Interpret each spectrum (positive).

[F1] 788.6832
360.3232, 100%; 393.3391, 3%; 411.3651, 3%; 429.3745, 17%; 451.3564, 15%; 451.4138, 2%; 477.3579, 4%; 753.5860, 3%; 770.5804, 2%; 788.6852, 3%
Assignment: Unassigned. Retention 588 s.

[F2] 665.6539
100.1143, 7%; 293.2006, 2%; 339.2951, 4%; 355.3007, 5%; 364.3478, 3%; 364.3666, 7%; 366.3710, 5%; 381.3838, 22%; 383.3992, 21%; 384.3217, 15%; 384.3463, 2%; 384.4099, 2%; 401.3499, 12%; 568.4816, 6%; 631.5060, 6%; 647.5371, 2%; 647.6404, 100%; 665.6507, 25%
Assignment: Likely formula C42H84N2O3 ([M+H]+, ion C42H85N2O3+). Likely class: Fatty Acyls. Estimated probability 0.96. Retention 591 s.
Annotated peaks: 665.6507 C42H85N2O3+ (precursor); 647.6404 C42H83N2O2+; 383.3992 C24H51N2O+; 381.3838 C24H49N2O+; 366.3710 C24H48NO+; 100.1143 C6H14N+
Structure candidates for C42H84N2O3 [M+H]+, most likely first: CCCCCCCCCCCCCCCCCC(=O)NCCCCCCNC(=O)CCCCCCCCCCC(O)CCCCCC (in silico) 16%; CCCCCCCCCCCCCCCCCC(=O)NCCCCCCNC(=O)CC(O)CCCCCCCCCCCCCCC (in silico) 4%; none of these 80%

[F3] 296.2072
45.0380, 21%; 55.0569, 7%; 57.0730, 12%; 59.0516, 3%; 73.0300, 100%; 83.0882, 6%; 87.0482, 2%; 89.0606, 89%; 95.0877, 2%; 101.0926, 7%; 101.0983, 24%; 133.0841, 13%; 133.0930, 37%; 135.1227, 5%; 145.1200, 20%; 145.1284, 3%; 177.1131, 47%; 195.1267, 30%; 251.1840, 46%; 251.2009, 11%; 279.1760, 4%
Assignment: Ion formula C13H30NO6+; adduct and structure open. Estimated probability 0.93. Retention 593 s.
Annotated peaks: 251.1840 C12H27O5+; 177.1131 C8H17O4+; 101.0983 C6H13O+; 89.0606 C4H9O2+; 73.0300 C3H5O2+

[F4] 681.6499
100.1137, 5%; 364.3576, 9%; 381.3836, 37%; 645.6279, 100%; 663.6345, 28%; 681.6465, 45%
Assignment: Likely formula C42H84N2O4 ([M+H]+, ion C42H85N2O4+). Estimated probability 0.98. Retention 593 s.
Annotated peaks: 681.6465 C42H85N2O4+ (precursor); 663.6345 C42H83N2O3+; 645.6279 C42H81N2O2+; 381.3836 C24H49N2O+; 364.3576 C24H46NO+; 100.1137 C6H14N+
Structure candidates for C42H84N2O4 [M+H]+, most likely first: CCCCCCC(O)CCCCCCCCCCC(=O)NCCCCCCNC(=O)CCCCCCCCCCC(O)CCCCCC 30%; CCCCCCCCC(O)CCCCCCCCC(=O)NCCCCCCNC(=O)CCCCCCCCC(O)CCCCCCCC 5%; none of these 65%

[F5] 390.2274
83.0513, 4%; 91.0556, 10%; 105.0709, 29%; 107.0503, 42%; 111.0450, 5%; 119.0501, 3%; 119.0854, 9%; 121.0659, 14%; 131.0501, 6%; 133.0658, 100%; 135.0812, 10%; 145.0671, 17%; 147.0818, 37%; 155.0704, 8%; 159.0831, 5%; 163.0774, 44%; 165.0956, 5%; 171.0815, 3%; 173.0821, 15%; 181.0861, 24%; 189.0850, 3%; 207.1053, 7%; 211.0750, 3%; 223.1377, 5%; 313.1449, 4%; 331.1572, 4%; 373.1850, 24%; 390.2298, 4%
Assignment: Ion formula C22H32NO5+; adduct and structure open. Estimated probability 0.99. Retention 594 s.
Annotated peaks: 390.2298 C22H32NO5+ (precursor); 331.1572 C19H23O5+; 181.0861 C10H13O3+; 173.0821 C8H13O4+; 163.0774 C10H11O2+; 155.0704 C8H11O3+; 147.0818 C10H11O+; 145.0671 C10H9O+; 135.0812 C9H11O+; 133.0658 C9H9O+; 131.0501 C9H7O+; 121.0659 C8H9O+; 119.0854 C9H11+; 111.0450 C6H7O2+; 107.0503 C7H7O+; 105.0709 C8H9+; 91.0556 C7H7+

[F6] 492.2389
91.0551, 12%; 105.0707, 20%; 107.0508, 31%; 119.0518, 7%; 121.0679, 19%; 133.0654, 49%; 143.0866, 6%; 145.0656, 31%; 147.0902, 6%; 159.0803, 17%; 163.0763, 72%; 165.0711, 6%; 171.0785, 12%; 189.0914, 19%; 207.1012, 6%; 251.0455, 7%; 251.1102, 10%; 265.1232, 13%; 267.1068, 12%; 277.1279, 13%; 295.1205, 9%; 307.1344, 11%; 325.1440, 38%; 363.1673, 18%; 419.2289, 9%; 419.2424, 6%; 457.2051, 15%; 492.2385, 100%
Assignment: Ion formula C29H34NO6+; adduct and structure open. Estimated probability 0.99. Retention 594 s.
Annotated peaks: 492.2385 C29H34NO6+ (precursor); 457.2051 C29H29O5+; 325.1440 C20H21O4+; 307.1344 C20H19O3+; 295.1205 C15H19O6+; 265.1232 C18H17O2+; 251.1102 C17H15O2+; 207.1012 C12H15O3+; 189.0914 C12H13O2+; 165.0711 C13H9+; 163.0763 C10H11O2+; 159.0803 C11H11O+; 145.0656 C10H9O+; 143.0866 C11H11+; 133.0654 C9H9O+; 107.0508 C7H7O+; 105.0707 C8H9+; 91.0551 C7H7+

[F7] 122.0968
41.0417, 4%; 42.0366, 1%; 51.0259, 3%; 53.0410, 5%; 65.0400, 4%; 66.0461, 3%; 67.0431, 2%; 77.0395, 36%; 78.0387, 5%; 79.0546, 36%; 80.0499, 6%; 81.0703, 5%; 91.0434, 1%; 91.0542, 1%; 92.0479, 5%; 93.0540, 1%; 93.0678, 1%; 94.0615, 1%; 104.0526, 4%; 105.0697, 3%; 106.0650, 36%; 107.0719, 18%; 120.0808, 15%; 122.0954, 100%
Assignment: Ion formula C8H12N+; adduct and structure open. Likely class: Pyridines and derivatives. Estimated probability 1.00. Retention 594 s.
Annotated peaks: 122.0954 C8H12N+ (precursor); 106.0650 C7H8N+; 105.0697 C8H9+; 92.0479 C6H6N+; 81.0703 C6H9+; 80.0499 C5H6N+; 79.0546 C6H7+; 77.0395 C6H5+; 65.0400 C5H5+

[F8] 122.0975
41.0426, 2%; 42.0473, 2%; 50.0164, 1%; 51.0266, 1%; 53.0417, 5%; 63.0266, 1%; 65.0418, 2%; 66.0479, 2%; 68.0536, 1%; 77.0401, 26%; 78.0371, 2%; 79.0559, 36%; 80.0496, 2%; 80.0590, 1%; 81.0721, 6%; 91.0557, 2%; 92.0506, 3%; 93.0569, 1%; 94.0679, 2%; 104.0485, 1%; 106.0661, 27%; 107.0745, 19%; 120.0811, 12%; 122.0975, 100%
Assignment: Likely formula C8H11N ([M+H]+, ion C8H12N+). Estimated probability 0.98. Retention 595 s.
Annotated peaks: 122.0975 C8H12N+ (precursor); 106.0661 C7H8N+; 92.0506 C6H6N+; 91.0557 C7H7+; 80.0496 C5H6N+; 79.0559 C6H7+; 77.0401 C6H5+
Structure candidates for C8H11N [M+H]+, most likely first: 2,4,6-Trimethylpyridine, Cc1cc(C)nc(C)c1 15%; 2,3,6-trimethylpyridine, Cc1ccc(C)c(C)n1 6%; 2,3,5-Trimethylpyridine, Cc1cnc(C)c(C)c1 4%; none of these 75%

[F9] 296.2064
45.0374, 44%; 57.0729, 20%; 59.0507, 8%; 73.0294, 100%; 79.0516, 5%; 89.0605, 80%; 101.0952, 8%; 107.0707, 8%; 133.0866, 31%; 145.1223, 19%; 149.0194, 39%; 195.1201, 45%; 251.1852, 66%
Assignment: Likely formula C13H26O6 ([M+NH4]+, ion C13H30NO6+). Estimated probability 0.92. Retention 596 s.
Annotated peaks: 251.1852 C12H27O5+; 145.1223 C8H17O2+; 133.0866 C6H13O3+; 107.0707 C4H11O3+; 101.0952 C6H13O+; 89.0605 C4H9O2+; 73.0294 C3H5O2+; 59.0507 C3H7O+
Structure candidates for C13H26O6 [M+NH4]+, most likely first: CCCCOCCOCCOCCOCCOC=O (in silico) 22%; none of these 78%

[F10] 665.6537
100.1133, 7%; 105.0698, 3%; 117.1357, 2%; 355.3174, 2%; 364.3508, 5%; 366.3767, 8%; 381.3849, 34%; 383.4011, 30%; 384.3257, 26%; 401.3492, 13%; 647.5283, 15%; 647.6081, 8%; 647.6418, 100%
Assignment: Likely formula C42H84N2O3 ([M+H]+, ion C42H85N2O3+). Estimated probability 0.92. Retention 596 s.
Annotated peaks: 647.6418 C42H83N2O2+; 383.4011 C24H51N2O+; 381.3849 C24H49N2O+; 366.3767 C24H48NO+; 100.1133 C6H14N+
Structure candidates for C42H84N2O3 [M+H]+, most likely first: CCCCCCCCCCCCCCCCCC(=O)NCCCCCCNC(=O)CCCCCCCCCCC(O)CCCCCC (in silico) 9%; CCCCCCCCCCCCCCCCCC(=O)NCCCCCCNC(=O)CC(O)CCCCCCCCCCCCCCC (in silico) 4%; none of these 87%

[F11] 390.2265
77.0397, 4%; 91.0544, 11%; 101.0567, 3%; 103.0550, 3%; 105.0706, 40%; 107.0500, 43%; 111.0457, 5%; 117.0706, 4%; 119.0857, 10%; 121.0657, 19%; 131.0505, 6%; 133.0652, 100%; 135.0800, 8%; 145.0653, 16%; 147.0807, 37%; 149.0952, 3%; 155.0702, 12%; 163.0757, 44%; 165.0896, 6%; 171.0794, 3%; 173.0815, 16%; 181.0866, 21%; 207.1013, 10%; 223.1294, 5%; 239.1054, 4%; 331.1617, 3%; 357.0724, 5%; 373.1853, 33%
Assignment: Ion formula C22H32NO5+; adduct and structure open. Estimated probability 0.99. Retention 597 s.
Annotated peaks: 207.1013 C12H15O3+; 181.0866 C10H13O3+; 173.0815 C8H13O4+; 165.0896 C10H13O2+; 163.0757 C10H11O2+; 155.0702 C8H11O3+; 147.0807 C10H11O+; 145.0653 C10H9O+; 135.0800 C9H11O+; 133.0652 C9H9O+; 131.0505 C9H7O+; 121.0657 C8H9O+; 119.0857 C9H11+; 111.0457 C6H7O2+; 107.0500 C7H7O+; 105.0706 C8H9+; 91.0544 C7H7+

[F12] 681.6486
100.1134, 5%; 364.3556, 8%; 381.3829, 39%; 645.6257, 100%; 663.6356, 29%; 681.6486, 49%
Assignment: Likely formula C42H84N2O4 ([M+H]+, ion C42H85N2O4+). Estimated probability 0.98. Retention 597 s.
Annotated peaks: 681.6486 C42H85N2O4+ (precursor); 663.6356 C42H83N2O3+; 645.6257 C42H81N2O2+; 381.3829 C24H49N2O+; 364.3556 C24H46NO+; 100.1134 C6H14N+
Structure candidates for C42H84N2O4 [M+H]+, most likely first: CCCCCCC(O)CCCCCCCCCCC(=O)NCCCCCCNC(=O)CCCCCCCCCCC(O)CCCCCC 30%; CCCCCCCCC(O)CCCCCCCCC(=O)NCCCCCCNC(=O)CCCCCCCCC(O)CCCCCCCC 5%; none of these 65%

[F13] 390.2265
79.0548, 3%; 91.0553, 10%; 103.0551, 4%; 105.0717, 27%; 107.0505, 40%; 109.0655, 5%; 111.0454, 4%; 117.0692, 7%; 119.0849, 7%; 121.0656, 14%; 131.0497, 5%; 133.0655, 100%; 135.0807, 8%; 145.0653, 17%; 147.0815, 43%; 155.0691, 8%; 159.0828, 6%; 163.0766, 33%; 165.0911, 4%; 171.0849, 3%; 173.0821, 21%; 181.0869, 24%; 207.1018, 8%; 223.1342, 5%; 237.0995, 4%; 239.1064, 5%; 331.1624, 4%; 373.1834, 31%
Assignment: Ion formula C22H32NO5+; adduct and structure open. Estimated probability 0.99. Retention 599 s.
Annotated peaks: 223.1342 C13H19O3+; 207.1018 C12H15O3+; 181.0869 C10H13O3+; 173.0821 C8H13O4+; 165.0911 C10H13O2+; 163.0766 C10H11O2+; 159.0828 C11H11O+; 155.0691 C8H11O3+; 147.0815 C10H11O+; 145.0653 C10H9O+; 135.0807 C9H11O+; 133.0655 C9H9O+; 131.0497 C9H7O+; 121.0656 C8H9O+; 119.0849 C9H11+; 117.0692 C9H9+; 111.0454 C6H7O2+; 109.0655 C7H9O+; 107.0505 C7H7O+; 105.0717 C8H9+; 103.0551 C8H7+; 91.0553 C7H7+

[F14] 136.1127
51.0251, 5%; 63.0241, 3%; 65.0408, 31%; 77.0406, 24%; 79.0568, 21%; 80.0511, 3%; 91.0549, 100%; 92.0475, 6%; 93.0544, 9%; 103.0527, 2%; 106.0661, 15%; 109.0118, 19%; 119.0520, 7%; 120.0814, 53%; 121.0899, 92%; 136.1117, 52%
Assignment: Ion formula C9H14N+; adduct and structure open. Estimated probability 1.00. Retention 599 s.
Annotated peaks: 136.1117 C9H14N+ (precursor); 120.0814 C8H10N+; 106.0661 C7H8N+; 91.0549 C7H7+; 77.0406 C6H5+

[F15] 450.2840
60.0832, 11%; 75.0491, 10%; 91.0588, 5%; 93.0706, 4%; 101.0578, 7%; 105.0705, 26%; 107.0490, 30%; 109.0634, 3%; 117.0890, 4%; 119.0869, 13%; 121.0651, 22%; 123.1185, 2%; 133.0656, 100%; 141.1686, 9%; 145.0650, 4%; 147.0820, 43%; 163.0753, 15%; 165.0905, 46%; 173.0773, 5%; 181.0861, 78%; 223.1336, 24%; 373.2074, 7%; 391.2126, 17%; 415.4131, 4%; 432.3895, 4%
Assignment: Likely formula C25H36O6 ([M+NH4]+, ion C25H40NO6+). Estimated probability 0.97. Retention 600 s.
Annotated peaks: 391.2126 C22H31O6+; 223.1336 C13H19O3+; 181.0861 C10H13O3+; 165.0905 C10H13O2+; 163.0753 C10H11O2+; 147.0820 C10H11O+; 145.0650 C10H9O+; 133.0656 C9H9O+; 121.0651 C8H9O+; 119.0869 C9H11+; 107.0490 C7H7O+; 105.0705 C8H9+

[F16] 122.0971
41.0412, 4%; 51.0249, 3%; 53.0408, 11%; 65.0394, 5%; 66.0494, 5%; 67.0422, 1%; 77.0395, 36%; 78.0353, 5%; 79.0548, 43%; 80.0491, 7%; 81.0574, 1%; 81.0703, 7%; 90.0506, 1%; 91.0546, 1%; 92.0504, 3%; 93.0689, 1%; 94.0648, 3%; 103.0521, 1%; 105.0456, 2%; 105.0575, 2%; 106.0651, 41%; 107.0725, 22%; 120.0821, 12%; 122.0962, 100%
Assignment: Ion formula C8H12N+; adduct and structure open. Likely class: Pyridines and derivatives. Estimated probability 1.00. Retention 601 s.
Annotated peaks: 122.0962 C8H12N+ (precursor); 106.0651 C7H8N+; 94.0648 C6H8N+; 92.0504 C6H6N+; 81.0703 C6H9+; 80.0491 C5H6N+; 79.0548 C6H7+; 78.0353 C5H4N+; 77.0395 C6H5+; 65.0394 C5H5+; 51.0249 C4H3+

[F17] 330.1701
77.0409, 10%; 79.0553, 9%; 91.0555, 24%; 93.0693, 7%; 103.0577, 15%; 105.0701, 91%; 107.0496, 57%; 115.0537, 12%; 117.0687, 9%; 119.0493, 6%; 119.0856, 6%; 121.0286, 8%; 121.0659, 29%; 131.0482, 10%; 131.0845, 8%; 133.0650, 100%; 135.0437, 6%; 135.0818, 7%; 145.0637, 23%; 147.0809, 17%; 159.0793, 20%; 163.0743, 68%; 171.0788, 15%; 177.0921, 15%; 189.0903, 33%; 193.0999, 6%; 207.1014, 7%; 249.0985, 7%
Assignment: Tentative: 2,2`-{Methylenebis[(4,1-phenylene)oxymethylene]}bis(oxirane) (C19H20O4, [M+NH4]+), c1cc(OCC2CO2)ccc1Cc1ccc(OCC2CO2)cc1, or a close isomer. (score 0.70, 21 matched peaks). Retention 601 s.
Annotated peaks: 189.0903 C12H13O2+; 163.0743 C10H11O2+; 159.0793 C11H11O+; 147.0809 C10H11O+; 145.0637 C10H9O+; 133.0650 C9H9O+; 121.0659 C8H9O+; 119.0856 C9H11+; 117.0687 C9H9+; 115.0537 C9H7+; 107.0496 C7H7O+; 93.0693 C7H9+; 91.0555 C7H7+; 79.0553 C6H7+

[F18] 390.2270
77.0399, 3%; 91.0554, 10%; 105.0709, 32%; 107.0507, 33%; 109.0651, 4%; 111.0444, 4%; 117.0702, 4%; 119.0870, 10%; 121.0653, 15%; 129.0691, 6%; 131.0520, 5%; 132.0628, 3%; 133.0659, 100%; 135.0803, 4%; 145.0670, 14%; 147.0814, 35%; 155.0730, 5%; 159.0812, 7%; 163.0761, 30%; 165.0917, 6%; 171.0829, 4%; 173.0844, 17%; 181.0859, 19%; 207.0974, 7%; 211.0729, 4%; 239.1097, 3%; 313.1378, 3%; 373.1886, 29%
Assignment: Ion formula C22H32NO5+; adduct and structure open. Estimated probability 0.99. Retention 601 s.
Annotated peaks: 181.0859 C10H13O3+; 165.0917 C10H13O2+; 163.0761 C10H11O2+; 159.0812 C11H11O+; 147.0814 C10H11O+; 145.0670 C10H9O+; 133.0659 C9H9O+; 129.0691 C10H9+; 121.0653 C8H9O+; 119.0870 C9H11+; 117.0702 C9H9+; 109.0651 C7H9O+; 107.0507 C7H7O+; 105.0709 C8H9+; 91.0554 C7H7+

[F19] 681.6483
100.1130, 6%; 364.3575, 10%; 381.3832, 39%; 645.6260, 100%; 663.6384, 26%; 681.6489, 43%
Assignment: Likely formula C42H84N2O4 ([M+H]+, ion C42H85N2O4+). Likely class: Fatty Acyls. Estimated probability 0.98. Retention 601 s.
Annotated peaks: 681.6489 C42H85N2O4+ (precursor); 663.6384 C42H83N2O3+; 645.6260 C42H81N2O2+; 381.3832 C24H49N2O+; 364.3575 C24H46NO+; 100.1130 C6H14N+
Structure candidates for C42H84N2O4 [M+H]+, most likely first: CCCCCCC(O)CCCCCCCCCCC(=O)NCCCCCCNC(=O)CCCCCCCCCCC(O)CCCCCC 30%; CCCCCCCCC(O)CCCCCCCCC(=O)NCCCCCCNC(=O)CCCCCCCCC(O)CCCCCCCC 5%; none of these 65%

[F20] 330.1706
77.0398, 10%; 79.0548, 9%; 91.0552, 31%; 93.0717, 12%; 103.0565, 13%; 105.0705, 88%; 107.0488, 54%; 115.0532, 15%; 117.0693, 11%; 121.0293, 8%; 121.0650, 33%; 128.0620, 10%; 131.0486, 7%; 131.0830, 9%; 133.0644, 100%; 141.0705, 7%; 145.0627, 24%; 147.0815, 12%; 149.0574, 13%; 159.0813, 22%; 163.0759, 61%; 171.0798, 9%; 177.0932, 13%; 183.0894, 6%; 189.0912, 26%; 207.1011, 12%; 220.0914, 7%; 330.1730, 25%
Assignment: Tentative: 2,2`-{Methylenebis[(4,1-phenylene)oxymethylene]}bis(oxirane) (C19H20O4, [M+NH4]+), c1cc(OCC2CO2)ccc1Cc1ccc(OCC2CO2)cc1, or a close isomer. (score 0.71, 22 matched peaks). Retention 603 s.
Annotated peaks: 330.1730 C19H24NO4+ (precursor); 189.0912 C12H13O2+; 171.0798 C12H11O+; 163.0759 C10H11O2+; 159.0813 C11H11O+; 147.0815 C10H11O+; 141.0705 C11H9+; 133.0644 C9H9O+; 121.0650 C8H9O+; 117.0693 C9H9+; 115.0532 C9H7+; 107.0488 C7H7O+; 93.0717 C7H9+; 91.0552 C7H7+; 79.0548 C6H7+; 77.0398 C6H5+

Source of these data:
Acquired on: TripleTOF 5600
Method: positive mode, TripleTOF 5600
Run type: pooled QC
Dataset: Nitrogen deposition soil samples
Accession: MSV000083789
